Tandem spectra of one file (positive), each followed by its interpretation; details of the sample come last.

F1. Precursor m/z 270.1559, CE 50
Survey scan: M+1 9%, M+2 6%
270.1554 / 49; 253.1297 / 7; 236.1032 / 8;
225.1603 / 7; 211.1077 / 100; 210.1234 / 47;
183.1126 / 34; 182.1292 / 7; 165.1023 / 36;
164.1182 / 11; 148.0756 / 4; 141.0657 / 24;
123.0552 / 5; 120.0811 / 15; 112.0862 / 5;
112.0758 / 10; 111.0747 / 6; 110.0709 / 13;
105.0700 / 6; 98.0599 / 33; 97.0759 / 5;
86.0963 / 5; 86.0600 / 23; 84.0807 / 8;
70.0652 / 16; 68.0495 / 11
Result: Ion C11H20N5O3+, likely [M+H]+ of C11H19N5O3; structure open. Eluted at 8.0 min.
Possible structures for C11H19N5O3 [M+H]+ (probability): N=C(N)NCCCC1NC(=O)C2CC(O)CN2C1=O (in silico): 20%; not listed: 80%
Peaks: m/z 270.1554 C11H20N5O3+ precursor; m/z 253.1297 C11H17N4O3+ loss of NH3; m/z 211.1077 C10H15N2O3+ loss of CH5N3; m/z 210.1234 C10H16N3O2+ loss of CH4N2O; m/z 183.1126 C9H15N2O2+ loss of C2H5N3O; m/z 182.1292 C9H16N3O+ loss of C2H4N2O2; m/z 165.1023 C9H13N2O+; m/z 164.1182 C9H14N3+; m/z 148.0756 C9H10NO+; m/z 141.0657 C6H9N2O2+; m/z 123.0552 C6H7N2O+; m/z 120.0811 C8H10N+; m/z 112.0862 C5H10N3+; m/z 112.0758 C6H10NO+; m/z 110.0709 C5H8N3+; m/z 105.0700 C8H9+; m/z 98.0599 C5H8NO+; m/z 97.0759 C5H9N2+; m/z 86.0963 C5H12N+; m/z 86.0600 C4H8NO+; m/z 84.0807 C5H10N+; m/z 70.0652 C4H8N+; m/z 68.0495 C4H6N+

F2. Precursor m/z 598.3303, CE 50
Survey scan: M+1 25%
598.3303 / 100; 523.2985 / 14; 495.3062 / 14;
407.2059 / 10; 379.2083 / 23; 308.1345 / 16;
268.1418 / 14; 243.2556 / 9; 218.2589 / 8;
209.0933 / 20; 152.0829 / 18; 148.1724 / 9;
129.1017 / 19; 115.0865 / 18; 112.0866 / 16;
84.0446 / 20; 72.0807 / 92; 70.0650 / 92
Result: Ion C25H44N9O8+, likely [M+H]+ of C25H43N9O8; structure open. Likely class: Polypeptides. Eluted at 8.0 min.
Possible structures for C25H43N9O8 [M+H]+ (probability): CC(C)C(NC(=O)CNC(=O)C(CCCNC(=N)N)NC(=O)C1CCC(=O)N1)C(=O)NC(C(=O)NCC(=O)O)C(C)C (in silico): 22%; not listed: 78%
Peaks: m/z 598.3303 C25H44N9O8+ precursor; m/z 523.2985 C23H39N8O6+ loss of C2H5NO2; m/z 379.2083 C17H27N6O4+; m/z 268.1418 C13H20N2O4+•; m/z 152.0829 C9H12O2+•; m/z 129.1017 C6H13N2O+; m/z 115.0865 C5H11N2O+; m/z 112.0866 C5H10N3+; m/z 84.0446 C4H6NO+; m/z 72.0807 C4H10N+; m/z 70.0650 C4H8N+

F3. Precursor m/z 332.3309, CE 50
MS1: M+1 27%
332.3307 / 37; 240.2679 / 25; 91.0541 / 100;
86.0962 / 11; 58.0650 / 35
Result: Ion formula C23H42N+; adduct and structure open. Likely class: Benzene and substituted derivatives. Eluted at 8.0 min.
Peaks: m/z 332.3307 C23H42N+ precursor; m/z 240.2679 C16H34N+ loss of C7H8; m/z 91.0541 C7H7+; m/z 86.0962 C5H12N+; m/z 58.0650 C3H8N+

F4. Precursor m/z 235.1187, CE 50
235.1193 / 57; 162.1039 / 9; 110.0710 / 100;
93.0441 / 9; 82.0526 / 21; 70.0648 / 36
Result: Level 2: Cyclo(his-pro) | C11H14N4O2 | [M+H]+ | O=C1NC(Cc2cnc[nH]2)C(=O)N2CCCC12. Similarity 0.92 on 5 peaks. Eluted at 8.0 min.
Peaks: m/z 235.1193 C11H15N4O2+ precursor; m/z 110.0710 C5H8N3+ histidine immonium; m/z 93.0441 C5H5N2+; m/z 70.0648 C4H8N+ pyrrolinium (proline/pyrrolidine immonium)

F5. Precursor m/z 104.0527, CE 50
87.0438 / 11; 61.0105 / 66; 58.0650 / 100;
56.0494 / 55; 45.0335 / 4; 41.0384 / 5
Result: Ion formula C4H10NS+; adduct and structure open. Possibly formed in the source. Eluted at 8.0 min.
Peaks: m/z 61.0105 C2H5S+ loss of C2H5N; m/z 58.0650 C3H8N+ loss of CH2S; m/z 56.0494 C3H6N+ loss of CH4S; m/z 41.0384 C3H5+ loss of CH5NS

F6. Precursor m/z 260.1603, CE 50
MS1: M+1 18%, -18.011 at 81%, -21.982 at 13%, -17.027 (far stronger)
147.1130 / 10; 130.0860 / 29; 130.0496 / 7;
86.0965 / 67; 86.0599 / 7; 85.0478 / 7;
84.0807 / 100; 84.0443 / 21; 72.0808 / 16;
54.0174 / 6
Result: Ion C11H22N3O4+, likely [M+H]+ of C11H21N3O4; structure open. Eluted at 8.0 min.
Peaks: m/z 147.1130 C6H15N2O2+; m/z 130.0860 C6H12NO2+; m/z 130.0496 C5H8NO3+; m/z 86.0965 C5H12N+; m/z 86.0599 C4H8NO+; m/z 84.0807 C5H10N+; m/z 84.0443 C4H6NO+; m/z 72.0808 C4H10N+

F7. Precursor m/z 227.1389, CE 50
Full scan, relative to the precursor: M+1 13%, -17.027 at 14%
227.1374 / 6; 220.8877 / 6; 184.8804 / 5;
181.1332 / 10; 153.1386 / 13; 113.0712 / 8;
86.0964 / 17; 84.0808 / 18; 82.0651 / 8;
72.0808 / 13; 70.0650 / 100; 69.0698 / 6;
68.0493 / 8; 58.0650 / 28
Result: Ion C11H19N2O3+, likely [M+H]+ of C11H18N2O3; structure open. Likely class: Carboxylic acids and derivatives. Eluted at 8.0 min.
Peaks: m/z 227.1374 C11H19N2O3+ precursor; m/z 181.1332 C10H17N2O+ loss of CH2O2; m/z 153.1386 C9H17N2+ loss of C2H2O3; m/z 113.0712 C5H9N2O+; m/z 86.0964 C5H12N+; m/z 84.0808 C5H10N+; m/z 82.0651 C5H8N+; m/z 72.0808 C4H10N+; m/z 70.0650 C4H8N+; m/z 69.0698 C5H9+; m/z 68.0493 C4H6N+; m/z 58.0650 C3H8N+

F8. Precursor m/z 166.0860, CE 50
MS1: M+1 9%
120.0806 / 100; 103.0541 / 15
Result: Putatively Phenylalanine (C9H11NO2, [M+H]+): NC(Cc1ccccc1)C(=O)O Regioisomers cannot be ruled out by MS2. Eluted at 8.0 min.
Peaks: m/z 120.0806 C8H10N+ loss of CH2O2; m/z 103.0541 C8H7+ loss of CH5NO2

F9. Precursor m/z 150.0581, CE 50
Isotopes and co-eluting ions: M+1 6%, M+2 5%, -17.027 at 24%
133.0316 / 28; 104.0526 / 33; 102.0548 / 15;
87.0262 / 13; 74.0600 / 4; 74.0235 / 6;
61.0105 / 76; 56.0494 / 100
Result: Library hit: Methionine; C5H11NO2S; [M+H]+; CSCCC(N)C(=O)O. A positional isomer or stereoisomer could give the same spectrum. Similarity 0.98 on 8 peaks. Eluted at 8.0 min.
Peaks: m/z 133.0316 C5H9O2S+ loss of NH3; m/z 104.0526 C4H10NS+ loss of CH2O2; m/z 102.0548 C4H8NO2+ loss of CH4S; m/z 87.0262 C4H7S+ loss of CH5NO2; m/z 74.0600 C3H8NO+ loss of C2H4OS; m/z 74.0235 C2H4NO2+ loss of C3H8S; m/z 61.0105 C2H5S+ loss of C3H7NO2; m/z 56.0494 C3H6N+ loss of C2H6O2S

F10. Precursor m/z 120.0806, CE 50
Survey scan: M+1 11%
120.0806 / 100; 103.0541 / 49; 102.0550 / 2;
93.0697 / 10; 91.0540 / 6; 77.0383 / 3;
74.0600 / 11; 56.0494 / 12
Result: Ion formula C8H10N+; adduct and structure open. Possibly formed in the source. Eluted at 8.0 min.
Peaks: m/z 120.0806 C8H10N+ precursor; m/z 103.0541 C8H7+ loss of NH3; m/z 93.0697 C7H9+ loss of HCN; m/z 91.0540 C7H7+ loss of CH3N; m/z 77.0383 C6H5+ loss of C2H5N; m/z 56.0494 C3H6N+ loss of C5H4

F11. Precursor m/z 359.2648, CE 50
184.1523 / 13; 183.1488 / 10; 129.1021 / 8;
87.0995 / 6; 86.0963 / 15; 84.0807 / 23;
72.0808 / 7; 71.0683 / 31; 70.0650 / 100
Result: Ion C17H35N4O4+, likely [M+H]+ of C17H34N4O4; structure open. Eluted at 8.0 min.
Peaks: m/z 183.1488 C10H19N2O+; m/z 129.1021 C6H13N2O+; m/z 86.0963 C5H12N+; m/z 84.0807 C5H10N+; m/z 72.0808 C4H10N+; m/z 70.0650 C4H8N+

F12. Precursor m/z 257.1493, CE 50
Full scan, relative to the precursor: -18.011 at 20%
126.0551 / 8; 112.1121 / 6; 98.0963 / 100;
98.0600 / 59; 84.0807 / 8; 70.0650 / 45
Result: Ion C12H21N2O4+, likely [M+H]+ of C12H20N2O4; structure open. Likely class: Carboxylic acids and derivatives. Eluted at 8.0 min.
Possible structures for C12H20N2O4 [M+H]+ (probability): CCC(C)C(NC(=O)CN1CCCC1=O)C(=O)O: 10%; CC(C)CC(NC(=O)C1CCCN1C=O)C(=O)O (in silico): 6%; CCC(C)C(NC(=O)C1CCCN1C=O)C(=O)O (in silico): 5%; CC(C)CC(NC(=O)CN1CCCC1=O)C(=O)O: 3%; not listed: 76%
Peaks: m/z 126.0551 C6H8NO2+; m/z 112.1121 C7H14N+; m/z 98.0963 C6H12N+; m/z 98.0600 C5H8NO+; m/z 84.0807 C5H10N+; m/z 70.0650 C4H8N+

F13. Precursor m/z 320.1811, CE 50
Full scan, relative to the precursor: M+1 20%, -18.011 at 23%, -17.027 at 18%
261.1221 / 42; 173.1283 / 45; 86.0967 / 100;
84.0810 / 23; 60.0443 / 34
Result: Ion C13H26N3O6+, likely [M+H]+ of C13H25N3O6; structure open. Eluted at 8.0 min.
Possible structures for C13H25N3O6 [M+H]+ (probability): Ser-Leu-Thr, CC(C)CC(NC(=O)C(N)CO)C(=O)NC(C(=O)O)C(C)O: 12%; Ser-Ile-Thr, CCC(C)C(NC(=O)C(N)CO)C(=O)NC(C(=O)O)C(C)O: 4%; not listed: 84%
Peaks: m/z 173.1283 C8H17N2O2+; m/z 86.0967 C5H12N+; m/z 84.0810 C5H10N+; m/z 60.0443 C2H6NO+

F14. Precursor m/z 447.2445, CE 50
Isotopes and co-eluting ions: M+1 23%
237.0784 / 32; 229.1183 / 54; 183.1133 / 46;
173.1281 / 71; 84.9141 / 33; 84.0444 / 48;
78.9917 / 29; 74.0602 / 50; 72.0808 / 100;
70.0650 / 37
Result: Ion C19H35N4O8+, likely [M+H]+ of C19H34N4O8; structure open. Eluted at 8.0 min.
Peaks: m/z 237.0784 C15H11NO2+•; m/z 229.1183 C10H17N2O4+; m/z 183.1133 C9H15N2O2+; m/z 173.1281 C8H17N2O2+; m/z 84.0444 C4H6NO+; m/z 74.0602 C3H8NO+; m/z 72.0808 C4H10N+; m/z 70.0650 C4H8N+

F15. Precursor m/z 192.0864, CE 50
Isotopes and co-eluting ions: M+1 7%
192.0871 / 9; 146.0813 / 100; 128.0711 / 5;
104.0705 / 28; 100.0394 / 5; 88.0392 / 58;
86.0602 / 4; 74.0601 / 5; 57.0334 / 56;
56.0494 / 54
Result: Ion C7H14NO5+, likely [M+H]+ of C7H13NO5; structure open. Likely class: Carboxylic acids and derivatives. Eluted at 8.0 min.
Possible structures for C7H13NO5 [M+H]+ (probability): CC1(C(=O)O)NC(CO)(CO)CO1: 34%; not listed: 66%
Peaks: m/z 192.0871 C7H14NO5+ precursor; m/z 146.0813 C6H12NO3+ loss of CH2O2; m/z 128.0711 C6H10NO2+ loss of CH2O2 + H2O; m/z 104.0705 C4H10NO2+ loss of C3H4O3; m/z 100.0394 C4H6NO2+ loss of C3H8O3; m/z 88.0392 C3H6NO2+; m/z 86.0602 C4H8NO+; m/z 74.0601 C3H8NO+; m/z 57.0334 C3H5O+; m/z 56.0494 C3H6N+

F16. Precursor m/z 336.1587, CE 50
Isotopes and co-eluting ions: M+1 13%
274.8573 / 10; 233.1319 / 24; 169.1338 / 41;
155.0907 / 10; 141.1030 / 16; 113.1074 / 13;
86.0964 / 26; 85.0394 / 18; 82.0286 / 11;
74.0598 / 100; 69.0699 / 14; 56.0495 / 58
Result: Ion C13H26N3O5S+, likely [M+H]+ of C13H25N3O5S; structure open. Likely class: Polypeptides. Eluted at 8.0 min.
Peaks: m/z 233.1319 C10H21N2O2S+; m/z 169.1338 C9H17N2O+; m/z 141.1030 C7H13N2O+; m/z 113.1074 C6H13N2+; m/z 86.0964 C5H12N+; m/z 85.0394 C3H5N2O+; m/z 82.0286 C4H4NO+; m/z 74.0598 C3H8NO+; m/z 69.0699 C5H9+; m/z 56.0495 C3H6N+

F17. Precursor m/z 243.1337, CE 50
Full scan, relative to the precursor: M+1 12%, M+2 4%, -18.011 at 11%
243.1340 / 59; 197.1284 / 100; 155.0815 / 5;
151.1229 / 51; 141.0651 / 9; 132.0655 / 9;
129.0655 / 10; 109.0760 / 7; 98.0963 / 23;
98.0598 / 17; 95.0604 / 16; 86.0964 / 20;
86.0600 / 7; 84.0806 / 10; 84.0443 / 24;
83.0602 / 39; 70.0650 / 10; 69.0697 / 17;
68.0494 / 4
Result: Ion formula C11H19N2O4+; adduct and structure open. Likely class: Carboxylic acids and derivatives. Possibly formed in the source. Eluted at 8.0 min.
Peaks: m/z 243.1340 C11H19N2O4+ precursor; m/z 197.1284 C10H17N2O2+ loss of CH2O2; m/z 155.0815 C7H11N2O2+ loss of C4H8O2; m/z 151.1229 C9H15N2+ loss of C2H4O4; m/z 141.0651 C6H9N2O2+; m/z 132.0655 C5H10NO3+; m/z 129.0655 C5H9N2O2+; m/z 109.0760 C6H9N2+; m/z 98.0963 C6H12N+; m/z 98.0598 C5H8NO+; m/z 95.0604 C5H7N2+; m/z 86.0964 C5H12N+; m/z 86.0600 C4H8NO+; m/z 84.0806 C5H10N+; m/z 84.0443 C4H6NO+; m/z 83.0602 C4H7N2+; m/z 70.0650 C4H8N+; m/z 69.0697 C5H9+; m/z 68.0494 C4H6N+

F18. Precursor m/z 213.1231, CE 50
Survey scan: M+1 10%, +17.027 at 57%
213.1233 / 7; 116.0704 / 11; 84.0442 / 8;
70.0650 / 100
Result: Ion formula C10H17N2O3+; adduct and structure open. Likely class: Carboxylic acids and derivatives. Possibly formed in the source. Eluted at 8.0 min.
Peaks: m/z 213.1233 C10H17N2O3+ precursor; m/z 116.0704 C5H10NO2+ loss of C5H7NO; m/z 84.0442 C4H6NO+; m/z 70.0650 C4H8N+

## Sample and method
Sample origin: Escherichia coli
Acquired on: Thermo Orbitrap Exploris 240
Material: culture supernatant
Time: 4 h
Dose: 4x MIC
Strain: clinical isolate
Title: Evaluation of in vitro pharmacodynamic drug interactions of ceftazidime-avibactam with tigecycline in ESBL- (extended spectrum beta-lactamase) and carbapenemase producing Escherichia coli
